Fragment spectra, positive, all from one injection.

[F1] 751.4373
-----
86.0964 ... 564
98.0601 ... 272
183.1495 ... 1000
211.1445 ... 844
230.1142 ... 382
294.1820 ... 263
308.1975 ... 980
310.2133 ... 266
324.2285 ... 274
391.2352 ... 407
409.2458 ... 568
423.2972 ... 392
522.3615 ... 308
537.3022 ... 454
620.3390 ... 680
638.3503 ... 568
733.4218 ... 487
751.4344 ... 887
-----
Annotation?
C35H59N8O10+; most likely C35H58N8O10 as [M+H]+. No structure assigned. Estimated probability 0.95. Observed at 4.5 min.
Assigned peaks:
- 86.0964 C5H12N+
- 98.0601 C5H8NO+
- 183.1495 C10H19N2O+
- 211.1445 C11H19N2O2+
- 294.1820 C15H24N3O3+
- 308.1975 C16H26N3O3+
- 310.2133 C16H28N3O3+
- 324.2285 C17H30N3O3+
- 537.3022 C25H41N6O7+
- 620.3390 C29H46N7O8+
- 638.3503 C29H48N7O9+
- 733.4218 C35H57N8O9+ (loss of H2O)
- 751.4344 precursor

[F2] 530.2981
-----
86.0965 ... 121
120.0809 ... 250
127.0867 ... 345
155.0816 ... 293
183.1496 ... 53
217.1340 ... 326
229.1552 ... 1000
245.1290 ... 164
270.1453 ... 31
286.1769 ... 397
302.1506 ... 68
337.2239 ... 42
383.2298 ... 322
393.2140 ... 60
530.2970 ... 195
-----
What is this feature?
C27H40N5O6+; most likely C27H39N5O6 as [M+H]+. No structure assigned. Likely class: Polypeptides. Estimated probability 0.98. Observed at 4.5 min.
Assigned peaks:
- 86.0965 C5H12N+
- 120.0809 C8H10N+
- 127.0867 C6H11N2O+
- 155.0816 C7H11N2O2+
- 183.1496 C10H19N2O+
- 217.1340 C13H17N2O+
- 229.1552 C11H21N2O3+
- 245.1290 C14H17N2O2+
- 286.1769 C13H24N3O4+
- 302.1506 C16H20N3O3+
- 337.2239 C17H29N4O3+
- 383.2298 C18H31N4O5+
- 393.2140 C19H29N4O5+
- 530.2970 precursor
Chance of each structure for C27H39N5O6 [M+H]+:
- CCC(C)C(NC(=O)C1CCCN1C(=O)CNC(=O)C1CCCN1C(=O)C(N)Cc1ccccc1)C(=O)O 0.30
- CC(C)CC(NC(=O)C1CCCN1C(=O)CNC(=O)C1CCCN1C(=O)C(N)Cc1ccccc1)C(=O)O (in silico) 0.07
- other 0.63

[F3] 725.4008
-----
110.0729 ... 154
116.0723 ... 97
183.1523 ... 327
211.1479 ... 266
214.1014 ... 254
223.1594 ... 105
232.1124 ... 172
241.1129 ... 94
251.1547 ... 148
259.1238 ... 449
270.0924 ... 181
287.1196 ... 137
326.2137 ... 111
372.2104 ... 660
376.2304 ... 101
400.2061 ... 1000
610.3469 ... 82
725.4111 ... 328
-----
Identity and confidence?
No annotation. Observed at 4.6 min.

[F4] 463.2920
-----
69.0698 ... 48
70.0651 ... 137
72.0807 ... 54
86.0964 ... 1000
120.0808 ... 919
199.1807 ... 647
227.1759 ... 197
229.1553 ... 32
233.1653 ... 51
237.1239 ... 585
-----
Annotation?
The ion is C24H39N4O5+. Likely class: Polypeptides. Estimated probability 1.00. Observed at 4.6 min.
Assigned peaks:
- 69.0698 C5H9+
- 70.0651 C4H8N+
- 72.0807 C4H10N+
- 86.0964 C5H12N+
- 120.0808 C8H10N+
- 199.1807 C11H23N2O+
- 227.1759 C12H23N2O2+
- 233.1653 C14H21N2O+
- 237.1239 C12H17N2O3+

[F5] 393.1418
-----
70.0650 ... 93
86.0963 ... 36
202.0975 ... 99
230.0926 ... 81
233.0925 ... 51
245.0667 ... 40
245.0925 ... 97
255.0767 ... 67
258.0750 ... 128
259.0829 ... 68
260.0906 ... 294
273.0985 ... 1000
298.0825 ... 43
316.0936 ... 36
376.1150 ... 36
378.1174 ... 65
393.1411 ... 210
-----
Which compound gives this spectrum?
C17H21N4O7+; most likely C17H20N4O7 as [M+H]+. No structure assigned. Likely class: Pteridines and derivatives. Estimated probability 0.97. Observed at 4.6 min.
Assigned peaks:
- 70.0650 C4H8N+
- 202.0975 C11H12N3O+
- 230.0926 C12H12N3O2+
- 233.0925 C12H13N2O3+
- 245.0925 C13H13N2O3+
- 255.0767 C14H11N2O3+
- 258.0750 C12H10N4O3+•
- 259.0829 C12H11N4O3+
- 260.0906 C12H12N4O3+•
- 273.0985 C13H13N4O3+
- 298.0825 C15H12N3O4+ (loss of C2H9NO3)
- 393.1411 precursor
Chance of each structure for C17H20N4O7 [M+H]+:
- Cc1cc2nc3c(=O)[nH]c(=O)nc-3n(CC(O)C(O)C(O)CO)c2cc1CO 0.18
- COc1cc2c(cc1C)nc1c(=O)[nH]c(=O)nc-1n2CC(O)C(O)C(O)CO 0.14
- Cc1cc2n(CC(O)C(O)C(O)CO)c3[nH]c(=O)[nH]c(=O)c3nc-2c(=O)c1C 0.08
- Cc1cc2c(cc1C)N(CC(O)C(O)C(O)CO)C1=NC(=O)[NH+]([O-])C(=O)C1=N2 0.05
- other 0.55

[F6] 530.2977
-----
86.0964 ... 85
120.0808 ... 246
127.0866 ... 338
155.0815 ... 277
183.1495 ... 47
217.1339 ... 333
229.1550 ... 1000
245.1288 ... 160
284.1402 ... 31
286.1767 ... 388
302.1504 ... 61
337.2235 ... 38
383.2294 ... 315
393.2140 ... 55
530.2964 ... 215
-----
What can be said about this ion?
C27H40N5O6+; most likely C27H39N5O6 as [M+H]+. No structure assigned. Likely class: Polypeptides. Estimated probability 0.98. Observed at 4.6 min.
Assigned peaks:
- 86.0964 C5H12N+
- 120.0808 C8H10N+
- 127.0866 C6H11N2O+
- 155.0815 C7H11N2O2+
- 183.1495 C10H19N2O+
- 217.1339 C13H17N2O+
- 229.1550 C11H21N2O3+
- 245.1288 C14H17N2O2+
- 286.1767 C13H24N3O4+
- 302.1504 C16H20N3O3+
- 383.2294 C18H31N4O5+
- 393.2140 C19H29N4O5+
- 530.2964 precursor
Chance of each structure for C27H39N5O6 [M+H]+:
- CCC(C)C(NC(=O)C1CCCN1C(=O)CNC(=O)C1CCCN1C(=O)C(N)Cc1ccccc1)C(=O)O 0.30
- CC(C)CC(NC(=O)C1CCCN1C(=O)CNC(=O)C1CCCN1C(=O)C(N)Cc1ccccc1)C(=O)O (in silico) 0.07
- other 0.63

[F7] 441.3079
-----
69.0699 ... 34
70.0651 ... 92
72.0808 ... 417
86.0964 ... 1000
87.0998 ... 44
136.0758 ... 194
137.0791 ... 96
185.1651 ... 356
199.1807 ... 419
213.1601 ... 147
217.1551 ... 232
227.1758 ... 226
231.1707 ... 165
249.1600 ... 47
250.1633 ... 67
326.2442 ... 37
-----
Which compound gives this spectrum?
C22H41N4O5+; most likely C22H40N4O5 as [M+H]+. No structure assigned. Estimated probability 0.95. Observed at 4.6 min.
Assigned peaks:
- 70.0651 C4H8N+
- 72.0808 C4H10N+
- 86.0964 C5H12N+
- 136.0758 C8H10NO+
- 185.1651 C10H21N2O+
- 199.1807 C11H23N2O+
- 213.1601 C11H21N2O2+
- 217.1551 C10H21N2O3+
- 227.1758 C12H23N2O2+
- 231.1707 C11H23N2O3+
- 249.1600 C14H21N2O2+

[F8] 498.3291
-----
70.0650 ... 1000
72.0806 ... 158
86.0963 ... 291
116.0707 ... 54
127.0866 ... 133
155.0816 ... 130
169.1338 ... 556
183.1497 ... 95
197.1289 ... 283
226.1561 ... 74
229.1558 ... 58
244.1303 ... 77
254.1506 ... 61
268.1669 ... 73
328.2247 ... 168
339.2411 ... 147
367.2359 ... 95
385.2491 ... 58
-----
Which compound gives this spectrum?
C24H44N5O6+; most likely C24H43N5O6 as [M+H]+. No structure assigned. Likely class: Polypeptides. Estimated probability 0.98. Observed at 4.6 min.
Assigned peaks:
- 70.0650 C4H8N+
- 72.0806 C4H10N+
- 86.0963 C5H12N+
- 116.0707 C5H10NO2+
- 127.0866 C6H11N2O+
- 155.0816 C7H11N2O2+
- 169.1338 C9H17N2O+
- 183.1497 C10H19N2O+
- 197.1289 C10H17N2O2+
- 254.1506 C12H20N3O3+
- 339.2411 C19H33NO4+•
- 385.2491 C23H33N2O3+

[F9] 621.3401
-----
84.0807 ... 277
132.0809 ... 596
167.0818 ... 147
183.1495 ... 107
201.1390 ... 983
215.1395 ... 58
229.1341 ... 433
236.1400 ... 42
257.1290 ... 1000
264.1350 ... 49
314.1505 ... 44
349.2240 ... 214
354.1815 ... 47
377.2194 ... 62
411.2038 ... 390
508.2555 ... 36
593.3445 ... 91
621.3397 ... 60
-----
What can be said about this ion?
C33H45N6O6+; most likely C33H44N6O6 as [M+H]+. No structure assigned. Likely class: Carboxylic acids and derivatives. Estimated probability 0.98. Observed at 4.7 min.
Assigned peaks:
- 84.0807 C5H10N+
- 132.0809 C9H10N+
- 167.0818 C8H11N2O2+
- 183.1495 C10H19N2O+
- 201.1390 C13H17N2+
- 215.1395 C10H19N2O3+
- 229.1341 C14H17N2O+
- 236.1400 C12H18N3O2+
- 257.1290 C15H17N2O2+
- 264.1350 C13H18N3O3+
- 314.1505 C17H20N3O3+
- 349.2240 C18H29N4O3+
- 354.1815 C20H24N3O3+
- 377.2194 C19H29N4O4+
- 411.2038 C22H27N4O4+
- 593.3445 C32H45N6O5+ (loss of CO)
- 621.3397 precursor

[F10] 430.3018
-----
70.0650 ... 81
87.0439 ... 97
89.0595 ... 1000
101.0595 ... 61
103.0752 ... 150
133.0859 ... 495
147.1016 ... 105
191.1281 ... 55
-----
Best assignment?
C19H44NO9+; most likely C19H40O9 as [M+NH4]+. No structure assigned. Likely class: Organooxygen compounds. Estimated probability 0.97. Observed at 4.7 min.
Assigned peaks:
- 87.0439 C4H7O2+
- 89.0595 C4H9O2+
- 101.0595 C5H9O2+
- 103.0752 C5H11O2+
- 147.1016 C7H15O3+
- 191.1281 C9H19O4+

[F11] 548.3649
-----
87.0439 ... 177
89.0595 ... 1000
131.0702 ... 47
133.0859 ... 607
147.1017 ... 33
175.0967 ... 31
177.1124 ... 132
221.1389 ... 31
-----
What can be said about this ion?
C24H54NO12+; most likely C24H50O12 as [M+NH4]+. No structure assigned. Likely class: Organooxygen compounds. Estimated probability 0.94. Observed at 4.7 min.
Assigned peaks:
- 87.0439 C4H7O2+
- 89.0595 C4H9O2+
- 131.0702 C6H11O3+
- 177.1124 C8H17O4+
Chance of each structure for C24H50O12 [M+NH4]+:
- CCOCCOCCOCCOCCOCCOCCOCCOCCOCCOCCOCCO (in silico) 0.13
- other 0.87

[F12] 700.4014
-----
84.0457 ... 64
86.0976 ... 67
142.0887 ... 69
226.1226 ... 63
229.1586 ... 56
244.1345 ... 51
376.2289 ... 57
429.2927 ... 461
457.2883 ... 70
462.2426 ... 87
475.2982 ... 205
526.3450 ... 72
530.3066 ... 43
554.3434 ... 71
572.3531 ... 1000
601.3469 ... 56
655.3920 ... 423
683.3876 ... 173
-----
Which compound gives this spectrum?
Unknown. Observed at 4.8 min.

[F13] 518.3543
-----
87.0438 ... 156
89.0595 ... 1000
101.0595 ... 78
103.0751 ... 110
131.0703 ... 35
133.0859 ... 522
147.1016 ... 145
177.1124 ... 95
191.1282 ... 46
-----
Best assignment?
C23H52NO11+; most likely C23H48O11 as [M+NH4]+. No structure assigned. Likely class: Organooxygen compounds. Estimated probability 0.96. Observed at 5.0 min.
Assigned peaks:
- 87.0438 C4H7O2+
- 89.0595 C4H9O2+
- 101.0595 C5H9O2+
- 103.0751 C5H11O2+
- 147.1016 C7H15O3+
- 177.1124 C8H17O4+
- 191.1282 C9H19O4+

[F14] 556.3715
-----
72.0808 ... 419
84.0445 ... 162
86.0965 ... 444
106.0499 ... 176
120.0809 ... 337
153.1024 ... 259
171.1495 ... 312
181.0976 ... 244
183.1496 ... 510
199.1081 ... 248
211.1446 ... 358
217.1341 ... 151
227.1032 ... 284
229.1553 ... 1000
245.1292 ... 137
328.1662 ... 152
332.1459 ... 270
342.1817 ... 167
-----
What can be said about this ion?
C27H50N5O7+; most likely C27H49N5O7 as [M+H]+. No structure assigned. Likely class: Polypeptides. Estimated probability 0.99. Observed at 5.0 min.
Assigned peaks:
- 72.0808 C4H10N+
- 84.0445 C4H6NO+
- 86.0965 C5H12N+
- 106.0499 C3H8NO3+
- 120.0809 C8H10N+
- 153.1024 C8H13N2O+
- 171.1495 C9H19N2O+
- 181.0976 C9H13N2O2+
- 183.1496 C10H19N2O+
- 199.1081 C9H15N2O3+
- 211.1446 C11H19N2O2+
- 217.1341 C13H17N2O+
- 227.1032 C10H15N2O4+
- 229.1553 C11H21N2O3+
- 245.1292 C14H17N2O2+
- 332.1459 C13H22N3O7+

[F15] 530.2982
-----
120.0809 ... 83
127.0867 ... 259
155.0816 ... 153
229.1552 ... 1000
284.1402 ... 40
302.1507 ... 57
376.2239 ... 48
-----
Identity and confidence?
C27H40N5O6+; most likely C27H39N5O6 as [M+H]+. No structure assigned. Likely class: Polypeptides. Estimated probability 0.98. Observed at 5.0 min.
Assigned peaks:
- 120.0809 C8H10N+
- 127.0867 C6H11N2O+
- 155.0816 C7H11N2O2+
- 229.1552 C11H21N2O3+
- 284.1402 C16H18N3O2+
- 302.1507 C16H20N3O3+
- 376.2239 C20H30N3O4+
Chance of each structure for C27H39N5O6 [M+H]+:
- CCC(C)C(NC(=O)C1CCCN1C(=O)C(Cc1ccccc1)NC(=O)C1CCCN1C(=O)CN)C(=O)O 0.49
- CC(C)CC(NC(=O)C1CCCN1C(=O)C(Cc1ccccc1)NC(=O)C1CCCN1C(=O)CN)C(=O)O 0.21
- other 0.30

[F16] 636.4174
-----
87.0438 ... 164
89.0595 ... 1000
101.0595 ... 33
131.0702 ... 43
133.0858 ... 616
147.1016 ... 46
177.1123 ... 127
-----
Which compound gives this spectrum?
C28H62NO14+; most likely C28H58O14 as [M+NH4]+. No structure assigned. Likely class: Organooxygen compounds. Estimated probability 0.93. Observed at 5.0 min.
Assigned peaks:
- 87.0438 C4H7O2+
- 89.0595 C4H9O2+
- 131.0702 C6H11O3+
- 147.1016 C7H15O3+
- 177.1123 C8H17O4+
Chance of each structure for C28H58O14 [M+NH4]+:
- CCOCCOCCOCCOCCOCCOCCOCCOCCOCCOCCOCCOCCOCCO 0.19
- OCCOCCOCCOCCOCCOCCOCCCCOCCOCCOCCOCCOCCOCCO (in silico) 0.13
- other 0.68

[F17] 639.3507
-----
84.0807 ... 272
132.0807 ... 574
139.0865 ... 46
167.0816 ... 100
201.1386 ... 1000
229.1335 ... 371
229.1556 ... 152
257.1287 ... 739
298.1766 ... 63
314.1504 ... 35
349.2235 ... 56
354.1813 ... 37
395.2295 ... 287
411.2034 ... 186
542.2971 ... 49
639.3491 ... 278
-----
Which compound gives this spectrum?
C33H47N6O7+; most likely C33H46N6O7 as [M+H]+. No structure assigned. Estimated probability 0.97. Observed at 5.1 min.
Assigned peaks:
- 84.0807 C5H10N+
- 132.0807 C9H10N+
- 139.0865 C7H11N2O+
- 167.0816 C8H11N2O2+
- 201.1386 C13H17N2+
- 229.1335 C14H17N2O+
- 229.1556 C11H21N2O3+
- 257.1287 C15H17N2O2+
- 298.1766 C14H24N3O4+
- 395.2295 C19H31N4O5+
- 411.2034 C22H27N4O4+
- 542.2971 C28H40N5O6+ (loss of C5H7NO)
- 639.3491 precursor

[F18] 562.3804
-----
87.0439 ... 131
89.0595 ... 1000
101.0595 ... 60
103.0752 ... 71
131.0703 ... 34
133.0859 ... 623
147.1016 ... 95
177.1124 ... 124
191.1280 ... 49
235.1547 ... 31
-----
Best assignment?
C25H56NO12+; most likely C25H52O12 as [M+NH4]+. No structure assigned. Likely class: Organooxygen compounds. Estimated probability 0.98. Observed at 5.2 min.
Assigned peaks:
- 87.0439 C4H7O2+
- 89.0595 C4H9O2+
- 101.0595 C5H9O2+
- 103.0752 C5H11O2+
- 147.1016 C7H15O3+
- 177.1124 C8H17O4+
- 191.1280 C9H19O4+
Chance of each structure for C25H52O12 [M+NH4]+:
- CC(C)OCCOCCOCCOCCOCCOCCOCCOCCOCCOCCOCCO 0.06
- CCOCCOCCOCCOCCOCCOCCOCCOCCOCCOCCOCCOC 0.05
- CC(COCCOCCOCCOCCOCCO)OCC(C)OCC(C)OCCOCCOCCO (in silico) 0.04
- other 0.85

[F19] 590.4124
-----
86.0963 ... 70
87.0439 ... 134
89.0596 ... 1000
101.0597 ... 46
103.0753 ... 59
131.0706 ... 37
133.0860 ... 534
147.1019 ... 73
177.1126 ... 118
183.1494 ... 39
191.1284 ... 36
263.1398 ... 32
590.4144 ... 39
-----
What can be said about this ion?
C27H60NO12+; most likely C27H56O12 as [M+NH4]+. No structure assigned. Likely class: Organooxygen compounds. Estimated probability 0.92. Observed at 5.2 min.
Assigned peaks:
- 87.0439 C4H7O2+
- 89.0596 C4H9O2+
- 101.0597 C5H9O2+
- 103.0753 C5H11O2+
- 147.1019 C7H15O3+
- 177.1126 C8H17O4+
- 590.4144 precursor

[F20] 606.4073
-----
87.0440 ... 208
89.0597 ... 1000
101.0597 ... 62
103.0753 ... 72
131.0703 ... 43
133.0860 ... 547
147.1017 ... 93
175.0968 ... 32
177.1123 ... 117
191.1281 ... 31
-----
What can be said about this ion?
C27H60NO13+; most likely C27H56O13 as [M+NH4]+. No structure assigned. Likely class: Organooxygen compounds. Estimated probability 0.99. Observed at 5.2 min.
Assigned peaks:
- 87.0440 C4H7O2+
- 89.0597 C4H9O2+
- 101.0597 C5H9O2+
- 103.0753 C5H11O2+
- 131.0703 C6H11O3+
- 147.1017 C7H15O3+
- 177.1123 C8H17O4+

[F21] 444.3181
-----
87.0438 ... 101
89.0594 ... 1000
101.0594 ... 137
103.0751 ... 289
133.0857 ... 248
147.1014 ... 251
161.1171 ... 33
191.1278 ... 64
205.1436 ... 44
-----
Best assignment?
C20H46NO9+; most likely C20H42O9 as [M+NH4]+. No structure assigned. Likely class: Organooxygen compounds. Estimated probability 0.93. Observed at 5.2 min.
Assigned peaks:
- 87.0438 C4H7O2+
- 89.0594 C4H9O2+
- 101.0594 C5H9O2+
- 103.0751 C5H11O2+
- 147.1014 C7H15O3+
- 191.1278 C9H19O4+
- 205.1436 C10H21O4+

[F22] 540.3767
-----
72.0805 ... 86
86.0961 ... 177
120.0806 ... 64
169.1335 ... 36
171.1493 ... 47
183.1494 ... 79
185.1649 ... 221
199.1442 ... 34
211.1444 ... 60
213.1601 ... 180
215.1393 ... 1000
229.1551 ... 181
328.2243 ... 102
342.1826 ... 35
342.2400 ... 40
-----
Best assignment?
C27H50N5O6+; most likely C27H49N5O6 as [M+H]+. No structure assigned. Estimated probability 0.96. Observed at 5.2 min.
Assigned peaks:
- 72.0805 C4H10N+
- 86.0961 C5H12N+
- 120.0806 C8H10N+
- 171.1493 C9H19N2O+
- 183.1494 C10H19N2O+
- 185.1649 C10H21N2O+
- 211.1444 C11H19N2O2+
- 213.1601 C11H21N2O2+
- 215.1393 C10H19N2O3+
- 229.1551 C11H21N2O3+
- 328.2243 C16H30N3O4+

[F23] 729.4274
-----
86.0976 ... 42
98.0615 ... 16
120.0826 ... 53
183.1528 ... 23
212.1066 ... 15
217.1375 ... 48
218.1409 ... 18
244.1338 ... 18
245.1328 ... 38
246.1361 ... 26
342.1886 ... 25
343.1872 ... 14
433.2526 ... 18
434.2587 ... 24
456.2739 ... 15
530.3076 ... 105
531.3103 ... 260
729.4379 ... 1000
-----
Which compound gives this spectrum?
No annotation. Observed at 5.2 min.

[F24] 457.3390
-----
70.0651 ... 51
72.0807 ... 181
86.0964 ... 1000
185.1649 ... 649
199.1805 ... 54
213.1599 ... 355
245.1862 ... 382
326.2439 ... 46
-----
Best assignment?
C23H45N4O5+; most likely C23H44N4O5 as [M+H]+. No structure assigned. Estimated probability 0.99. Observed at 5.3 min.
Assigned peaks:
- 70.0651 C4H8N+
- 72.0807 C4H10N+
- 86.0964 C5H12N+
- 185.1649 C10H21N2O+
- 199.1805 C11H23N2O+
- 213.1599 C11H21N2O2+
- 245.1862 C12H25N2O3+
- 326.2439 C17H32N3O3+

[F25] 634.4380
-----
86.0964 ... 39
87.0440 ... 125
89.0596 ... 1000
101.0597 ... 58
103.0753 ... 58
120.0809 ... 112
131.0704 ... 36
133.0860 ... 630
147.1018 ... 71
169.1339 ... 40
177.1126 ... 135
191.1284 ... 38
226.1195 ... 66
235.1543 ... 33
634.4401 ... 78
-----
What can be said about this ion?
C29H64NO13+; most likely C29H60O13 as [M+NH4]+. No structure assigned. Likely class: Organooxygen compounds. Estimated probability 0.92. Observed at 5.3 min.
Assigned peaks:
- 87.0440 C4H7O2+
- 89.0596 C4H9O2+
- 101.0597 C5H9O2+
- 103.0753 C5H11O2+
- 147.1018 C7H15O3+
- 177.1126 C8H17O4+
- 634.4401 precursor

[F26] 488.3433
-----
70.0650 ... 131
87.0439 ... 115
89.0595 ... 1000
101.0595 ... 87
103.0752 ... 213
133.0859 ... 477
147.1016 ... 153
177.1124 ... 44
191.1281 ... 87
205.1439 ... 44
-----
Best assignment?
C22H50NO10+; most likely C22H46O10 as [M+NH4]+. No structure assigned. Likely class: Organooxygen compounds. Estimated probability 0.96. Observed at 5.3 min.
Assigned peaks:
- 87.0439 C4H7O2+
- 89.0595 C4H9O2+
- 101.0595 C5H9O2+
- 103.0752 C5H11O2+
- 147.1016 C7H15O3+
- 177.1124 C8H17O4+
- 191.1281 C9H19O4+
- 205.1439 C10H21O4+
Chance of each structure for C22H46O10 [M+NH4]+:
- CCCOCCOCCOCCOCCOCCOCCOCCOCCOCCOC 0.28
- COCCOCCOCCOCCOCCOCCOCCOCCOCCOC(C)C 0.11
- other 0.61

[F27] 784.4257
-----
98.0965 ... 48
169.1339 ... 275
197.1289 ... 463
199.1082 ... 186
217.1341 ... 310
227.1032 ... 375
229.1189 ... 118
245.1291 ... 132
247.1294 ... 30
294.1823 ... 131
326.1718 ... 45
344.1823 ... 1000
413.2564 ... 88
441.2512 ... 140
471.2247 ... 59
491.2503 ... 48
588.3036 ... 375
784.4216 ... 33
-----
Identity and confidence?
C39H58N7O10+; most likely C39H57N7O10 as [M+H]+. No structure assigned. Likely class: Carboxylic acids and derivatives. Estimated probability 0.96. Observed at 5.3 min.
Assigned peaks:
- 98.0965 C6H12N+
- 169.1339 C9H17N2O+
- 197.1289 C10H17N2O2+
- 199.1082 C9H15N2O3+
- 217.1341 C13H17N2O+
- 245.1291 C14H17N2O2+
- 294.1823 C15H24N3O3+
- 471.2247 C24H31N4O6+
- 491.2503 C24H35N4O7+
- 588.3036 C29H42N5O8+
- 784.4216 precursor
Chance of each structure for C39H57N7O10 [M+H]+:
- CC(C)C(NC(=O)C(CCC(=O)O)NC(=O)C1CCCN1C(=O)C(Cc1ccccc1)NC(=O)C1CCCN1C(=O)C(NC(=O)C1CCCN1)C(C)C)C(=O)O (in silico) 0.07
- CC(C)C(N)C(=O)N1CCCC1C(=O)N1CCCC1C(=O)NC(Cc1ccccc1)C(=O)N1CCCC1C(=O)NC(CCC(=O)O)C(=O)NC(C(=O)O)C(C)C (in silico) 0.04
- other 0.89

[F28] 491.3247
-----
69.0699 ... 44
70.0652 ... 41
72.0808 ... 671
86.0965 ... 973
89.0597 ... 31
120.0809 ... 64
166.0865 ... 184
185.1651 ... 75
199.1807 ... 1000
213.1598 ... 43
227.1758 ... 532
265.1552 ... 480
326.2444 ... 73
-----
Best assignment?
C26H43N4O5+; most likely C26H42N4O5 as [M+H]+. No structure assigned. Likely class: Polypeptides. Estimated probability 0.99. Observed at 5.3 min.
Assigned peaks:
- 69.0699 C5H9+
- 70.0652 C4H8N+
- 72.0808 C4H10N+
- 86.0965 C5H12N+
- 120.0809 C8H10N+
- 166.0865 C9H12NO2+
- 185.1651 C10H21N2O+
- 199.1807 C11H23N2O+
- 213.1598 C11H21N2O2+
- 227.1758 C12H23N2O2+
- 265.1552 C14H21N2O3+
- 326.2444 C17H32N3O3+
Chance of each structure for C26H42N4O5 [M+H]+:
- CC(C)CC(N)C(=O)NC(CC(C)C)C(=O)NC(C(=O)NC(Cc1ccccc1)C(=O)O)C(C)C 0.13
- CCC(C)C(NC(=O)C(N)CC(C)C)C(=O)NC(C(=O)NC(Cc1ccccc1)C(=O)O)C(C)C (in silico) 0.03
- other 0.84

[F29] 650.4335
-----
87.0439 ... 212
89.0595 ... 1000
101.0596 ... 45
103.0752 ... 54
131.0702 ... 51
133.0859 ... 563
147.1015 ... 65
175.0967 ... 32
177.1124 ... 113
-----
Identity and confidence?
C29H64NO14+; most likely C29H60O14 as [M+NH4]+. No structure assigned. Likely class: Organooxygen compounds. Estimated probability 0.92. Observed at 5.3 min.
Assigned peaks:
- 87.0439 C4H7O2+
- 89.0595 C4H9O2+
- 101.0596 C5H9O2+
- 103.0752 C5H11O2+
- 131.0702 C6H11O3+
- 147.1015 C7H15O3+
- 177.1124 C8H17O4+

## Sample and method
Species: Escherichia coli
Mass spectrometer: Orbitrap ID-X
Study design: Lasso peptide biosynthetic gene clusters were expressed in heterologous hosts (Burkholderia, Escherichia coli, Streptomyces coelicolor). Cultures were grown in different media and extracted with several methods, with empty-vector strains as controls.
This injection: extract: XAD resin; method: Orbitrap ID-X LC-MS/MS
Project: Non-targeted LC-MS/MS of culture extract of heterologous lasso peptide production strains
